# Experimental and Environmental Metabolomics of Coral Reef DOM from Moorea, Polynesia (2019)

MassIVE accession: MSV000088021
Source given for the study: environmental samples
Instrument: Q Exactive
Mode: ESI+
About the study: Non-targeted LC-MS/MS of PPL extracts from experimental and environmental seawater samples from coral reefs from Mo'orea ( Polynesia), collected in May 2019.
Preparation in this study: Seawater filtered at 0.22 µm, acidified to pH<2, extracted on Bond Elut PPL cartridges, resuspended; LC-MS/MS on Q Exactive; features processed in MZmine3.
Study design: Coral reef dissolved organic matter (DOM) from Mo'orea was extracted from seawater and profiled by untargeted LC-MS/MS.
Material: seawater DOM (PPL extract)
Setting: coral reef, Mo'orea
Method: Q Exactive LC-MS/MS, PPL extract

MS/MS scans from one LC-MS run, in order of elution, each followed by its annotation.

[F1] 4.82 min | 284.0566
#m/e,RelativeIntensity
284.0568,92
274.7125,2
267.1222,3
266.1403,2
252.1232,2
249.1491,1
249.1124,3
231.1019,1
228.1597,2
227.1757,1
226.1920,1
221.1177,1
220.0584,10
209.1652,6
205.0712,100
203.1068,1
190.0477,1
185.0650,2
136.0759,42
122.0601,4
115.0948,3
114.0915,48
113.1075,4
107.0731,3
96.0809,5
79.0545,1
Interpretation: C10H13F3NO3S+; most likely C10H12F3NO3S as [M+H]+. No structure assigned. Class: Pyridines and derivatives. Estimated probability 0.99.
Structure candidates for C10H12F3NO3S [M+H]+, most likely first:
Cc1c(OCC(F)(F)F)ccnc1CS(C)(=O)=O, p=0.18
not listed, p=0.82
Annotated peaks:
m/z 96.0809 C6H10N+
m/z 114.0915 C6H12NO+
m/z 122.0601 C7H8NO+
m/z 136.0759 C8H10NO+
m/z 205.0712 C9H10F3NO+•
m/z 220.0584 C9H9F3NO2+
m/z 284.0568 C10H13F3NO3S+ (precursor)

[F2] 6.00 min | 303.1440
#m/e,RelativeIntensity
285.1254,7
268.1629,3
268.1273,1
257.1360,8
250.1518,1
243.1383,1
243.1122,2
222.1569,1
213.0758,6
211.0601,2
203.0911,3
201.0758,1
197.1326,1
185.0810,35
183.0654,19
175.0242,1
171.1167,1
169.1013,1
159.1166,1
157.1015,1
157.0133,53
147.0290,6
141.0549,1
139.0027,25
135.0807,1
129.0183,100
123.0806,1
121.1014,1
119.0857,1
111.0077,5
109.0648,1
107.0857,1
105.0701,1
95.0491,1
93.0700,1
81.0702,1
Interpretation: Ion formula C14H23O7+; adduct and structure open. Class: Carboxylic acids and derivatives. Estimated probability 1.00.
Annotated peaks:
m/z 111.0077 C5H3O3+
m/z 129.0183 C5H5O4+
m/z 147.0290 C5H7O5+
m/z 157.0133 C6H5O5+
m/z 183.0654 C9H11O4+
m/z 185.0810 C9H13O4+
m/z 213.0758 C10H13O5+

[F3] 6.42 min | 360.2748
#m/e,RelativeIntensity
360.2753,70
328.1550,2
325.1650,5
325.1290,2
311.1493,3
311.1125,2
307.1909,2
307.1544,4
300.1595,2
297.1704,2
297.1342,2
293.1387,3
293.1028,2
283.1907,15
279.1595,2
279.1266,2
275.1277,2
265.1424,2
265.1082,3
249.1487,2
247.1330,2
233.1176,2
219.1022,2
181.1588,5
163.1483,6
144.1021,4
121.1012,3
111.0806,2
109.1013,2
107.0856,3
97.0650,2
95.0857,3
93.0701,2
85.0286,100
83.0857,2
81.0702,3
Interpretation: Level 3: CAR 12:0;O | C19H37NO5 | [M+H]+.
Annotated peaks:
m/z 85.0286 C4H5O2+
m/z 163.1483 C12H19+
m/z 181.1588 C12H21O+
m/z 283.1907 C16H27O4+
m/z 360.2753 C19H38NO5+ (precursor)

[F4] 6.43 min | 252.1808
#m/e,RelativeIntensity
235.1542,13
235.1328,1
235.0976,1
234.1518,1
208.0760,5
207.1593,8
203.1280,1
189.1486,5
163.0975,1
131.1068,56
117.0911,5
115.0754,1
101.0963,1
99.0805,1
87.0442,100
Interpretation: Ion formula C11H26NO5+; adduct and structure open. Estimated probability 0.99.
Annotated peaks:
m/z 87.0442 C4H7O2+
m/z 117.0911 C6H13O2+
m/z 131.1068 C7H15O2+
m/z 189.1486 C10H21O3+
m/z 207.1593 C10H23O4+
m/z 235.1542 C11H23O5+

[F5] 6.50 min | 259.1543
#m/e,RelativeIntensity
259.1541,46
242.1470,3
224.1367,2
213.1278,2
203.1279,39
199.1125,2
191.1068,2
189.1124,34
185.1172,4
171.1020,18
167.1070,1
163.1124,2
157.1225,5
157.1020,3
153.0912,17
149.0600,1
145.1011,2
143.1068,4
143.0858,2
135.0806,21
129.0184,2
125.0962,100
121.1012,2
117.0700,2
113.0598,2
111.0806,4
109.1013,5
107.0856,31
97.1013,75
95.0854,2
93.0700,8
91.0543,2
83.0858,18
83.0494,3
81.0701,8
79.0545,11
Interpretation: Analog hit: Diethyl 2-methyl-3-oxosuccinate | CCOC(=O)C(=O)C(C)C(=O)OCC | [M+H]+ | delta +56.0626 | +C4H8. Likely C13H22O5, observed as [M+H]+. The scaffold is a hypothesis.
Annotated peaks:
m/z 79.0545 C6H7+
m/z 81.0701 C6H9+
m/z 83.0858 C6H11+
m/z 93.0700 C7H9+
m/z 97.1013 C7H13+
m/z 107.0856 C8H11+
m/z 125.0962 C8H13O+
m/z 129.0184 C5H5O4+
m/z 135.0806 C9H11O+
m/z 153.0912 C9H13O2+
m/z 157.1225 C9H17O2+
m/z 185.1172 C10H17O3+
m/z 203.1279 C10H19O4+
m/z 259.1541 C13H23O5+ (precursor)

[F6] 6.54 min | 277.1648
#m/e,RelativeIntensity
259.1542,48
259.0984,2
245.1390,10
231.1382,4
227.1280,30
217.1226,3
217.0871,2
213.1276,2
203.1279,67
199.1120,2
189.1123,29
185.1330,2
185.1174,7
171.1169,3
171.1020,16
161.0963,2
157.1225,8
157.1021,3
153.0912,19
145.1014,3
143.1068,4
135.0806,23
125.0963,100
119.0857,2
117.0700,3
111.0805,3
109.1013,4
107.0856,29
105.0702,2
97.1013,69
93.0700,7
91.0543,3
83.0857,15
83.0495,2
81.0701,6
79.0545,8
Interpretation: C13H25O6+; most likely C13H24O6 as [M+H]+. No structure assigned. Estimated probability 1.00.
Structure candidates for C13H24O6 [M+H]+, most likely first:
9-O-(2,3-dihydroxypropyl) 1-O-methyl nonanedioate, COC(=O)CCCCCCCC(=O)OCC(O)CO (in silico), p=0.07
not listed, p=0.93
Annotated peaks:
m/z 79.0545 C6H7+
m/z 81.0701 C6H9+
m/z 83.0857 C6H11+
m/z 93.0700 C7H9+
m/z 97.1013 C7H13+
m/z 107.0856 C8H11+
m/z 125.0963 C8H13O+
m/z 135.0806 C9H11O+
m/z 157.1225 C9H17O2+
m/z 171.1020 C9H15O3+
m/z 185.1174 C10H17O3+
m/z 189.1123 C9H17O4+
m/z 203.1279 C10H19O4+
m/z 227.1280 C12H19O4+
m/z 245.1390 C12H21O5+
m/z 259.1542 C13H23O5+

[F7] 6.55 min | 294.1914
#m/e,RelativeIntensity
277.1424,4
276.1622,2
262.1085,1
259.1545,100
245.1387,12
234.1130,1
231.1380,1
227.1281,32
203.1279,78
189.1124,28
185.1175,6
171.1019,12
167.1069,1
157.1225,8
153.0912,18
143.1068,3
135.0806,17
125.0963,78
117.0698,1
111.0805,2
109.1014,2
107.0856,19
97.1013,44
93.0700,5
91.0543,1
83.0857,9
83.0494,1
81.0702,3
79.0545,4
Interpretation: C13H28NO6+; most likely C13H24O6 as [M+NH4]+. No structure assigned. Estimated probability 0.98.
Structure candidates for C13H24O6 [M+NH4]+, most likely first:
9-O-(2,3-dihydroxypropyl) 1-O-methyl nonanedioate, COC(=O)CCCCCCCC(=O)OCC(O)CO (in silico), p=0.09
COC(=O)CCCCCCCC(=O)OC(CO)CO (in silico), p=0.03
not listed, p=0.88
Annotated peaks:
m/z 79.0545 C6H7+
m/z 83.0857 C6H11+
m/z 93.0700 C7H9+
m/z 97.1013 C7H13+
m/z 107.0856 C8H11+
m/z 125.0963 C8H13O+
m/z 135.0806 C9H11O+
m/z 153.0912 C9H13O2+
m/z 157.1225 C9H17O2+
m/z 185.1175 C10H17O3+
m/z 189.1124 C9H17O4+
m/z 203.1279 C10H19O4+
m/z 227.1281 C12H19O4+
m/z 245.1387 C12H21O5+
m/z 259.1545 C13H23O5+

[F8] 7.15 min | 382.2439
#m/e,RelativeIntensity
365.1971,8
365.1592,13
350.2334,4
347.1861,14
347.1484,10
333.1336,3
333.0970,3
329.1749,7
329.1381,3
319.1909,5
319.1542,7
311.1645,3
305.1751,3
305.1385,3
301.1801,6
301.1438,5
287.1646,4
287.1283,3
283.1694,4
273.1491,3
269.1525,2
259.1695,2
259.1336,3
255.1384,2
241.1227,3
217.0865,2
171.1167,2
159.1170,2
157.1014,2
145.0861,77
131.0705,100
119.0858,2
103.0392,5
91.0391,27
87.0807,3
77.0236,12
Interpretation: C17H36NO8+; most likely C17H32O8 as [M+NH4]+. No structure assigned. Estimated probability 0.99.
Annotated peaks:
m/z 77.0236 C2H5O3+
m/z 91.0391 C3H7O3+
m/z 103.0392 C4H7O3+
m/z 131.0705 C6H11O3+
m/z 145.0861 C7H13O3+

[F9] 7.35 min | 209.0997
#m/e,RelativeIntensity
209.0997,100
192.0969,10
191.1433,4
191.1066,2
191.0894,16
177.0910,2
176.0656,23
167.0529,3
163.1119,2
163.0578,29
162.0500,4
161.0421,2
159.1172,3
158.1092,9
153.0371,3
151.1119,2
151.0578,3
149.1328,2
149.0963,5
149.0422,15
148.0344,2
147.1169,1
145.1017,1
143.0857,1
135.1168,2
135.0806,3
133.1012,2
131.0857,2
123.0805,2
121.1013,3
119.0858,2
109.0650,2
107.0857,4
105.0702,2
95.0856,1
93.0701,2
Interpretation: Ion formula C12H17OS+; adduct and structure open. Estimated probability 0.99.
Annotated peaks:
m/z 93.0701 C7H9+
m/z 95.0856 C7H11+
m/z 105.0702 C8H9+
m/z 107.0857 C8H11+
m/z 109.0650 C7H9O+
m/z 119.0858 C9H11+
m/z 121.1013 C9H13+
m/z 123.0805 C8H11O+
m/z 131.0857 C10H11+
m/z 133.1012 C10H13+
m/z 135.0806 C9H11O+
m/z 135.1168 C10H15+
m/z 143.0857 C11H11+
m/z 145.1017 C11H13+
m/z 147.1169 C11H15+
m/z 149.0422 C9H9S+
m/z 149.0963 C10H13O+
m/z 149.1328 C11H17+
m/z 151.0578 C9H11S+
m/z 151.1119 C10H15O+
m/z 153.0371 C8H9OS+
m/z 158.1092 C12H14+•
m/z 159.1172 C12H15+
m/z 161.0421 C10H9S+
m/z 162.0500 C10H10S+•
m/z 163.0578 C10H11S+
m/z 163.1119 C11H15O+
m/z 167.0529 C9H11OS+
m/z 176.0656 C11H12S+•
m/z 191.0894 C12H15S+
m/z 192.0969 C12H16S+•
m/z 209.0997 C12H17OS+ (precursor)

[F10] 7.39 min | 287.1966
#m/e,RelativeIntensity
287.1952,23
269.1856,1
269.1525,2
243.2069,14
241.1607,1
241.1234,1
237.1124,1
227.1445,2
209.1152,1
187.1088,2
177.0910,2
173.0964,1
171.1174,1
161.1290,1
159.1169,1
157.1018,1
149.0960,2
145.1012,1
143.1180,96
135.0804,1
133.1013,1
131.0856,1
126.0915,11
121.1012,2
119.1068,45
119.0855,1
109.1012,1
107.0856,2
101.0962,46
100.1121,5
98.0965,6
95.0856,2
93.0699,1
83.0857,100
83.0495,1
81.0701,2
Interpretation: C14H27N2O4+; most likely C14H26N2O4 as [M+H]+. No structure assigned. Estimated probability 0.71.
Annotated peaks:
m/z 83.0857 C6H11+
m/z 98.0965 C6H12N+
m/z 100.1121 C6H14N+
m/z 101.0962 C6H13O+
m/z 119.1068 C6H15O2+
m/z 126.0915 C7H12NO+
m/z 143.1180 C7H15N2O+
m/z 243.2069 C13H27N2O2+
m/z 287.1952 C14H27N2O4+ (precursor)

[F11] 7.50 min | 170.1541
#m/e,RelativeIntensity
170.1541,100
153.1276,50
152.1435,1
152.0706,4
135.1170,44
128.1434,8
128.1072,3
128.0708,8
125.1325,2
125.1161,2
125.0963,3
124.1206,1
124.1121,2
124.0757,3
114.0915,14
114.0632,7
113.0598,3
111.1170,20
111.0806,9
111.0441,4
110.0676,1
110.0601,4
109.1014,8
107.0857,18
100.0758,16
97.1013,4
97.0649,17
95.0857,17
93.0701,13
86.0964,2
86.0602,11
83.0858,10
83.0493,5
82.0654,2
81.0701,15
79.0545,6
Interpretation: Ion formula C10H20NO+; adduct and structure open. Estimated probability 1.00.
Annotated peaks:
m/z 79.0545 C6H7+
m/z 81.0701 C6H9+
m/z 83.0493 C5H7O+
m/z 83.0858 C6H11+
m/z 86.0602 C4H8NO+
m/z 86.0964 C5H12N+
m/z 93.0701 C7H9+
m/z 95.0857 C7H11+
m/z 97.0649 C6H9O+
m/z 97.1013 C7H13+
m/z 100.0758 C5H10NO+
m/z 107.0857 C8H11+
m/z 109.1014 C8H13+
m/z 111.0806 C7H11O+
m/z 111.1170 C8H15+
m/z 114.0915 C6H12NO+
m/z 124.1121 C8H14N+
m/z 125.0963 C8H13O+
m/z 125.1325 C9H17+
m/z 128.1072 C7H14NO+
m/z 128.1434 C8H18N+
m/z 135.1170 C10H15+
m/z 153.1276 C10H17O+
m/z 170.1541 C10H20NO+ (precursor)

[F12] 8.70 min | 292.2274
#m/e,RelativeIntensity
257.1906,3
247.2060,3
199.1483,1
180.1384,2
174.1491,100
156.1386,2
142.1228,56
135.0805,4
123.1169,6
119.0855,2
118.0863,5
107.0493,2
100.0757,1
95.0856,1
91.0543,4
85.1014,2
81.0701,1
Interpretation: Ion formula C18H30NO2+; adduct and structure open. Estimated probability 0.98.
Annotated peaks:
m/z 118.0863 C5H12NO2+
m/z 123.1169 C9H15+
m/z 142.1228 C8H16NO+
m/z 174.1491 C9H20NO2+
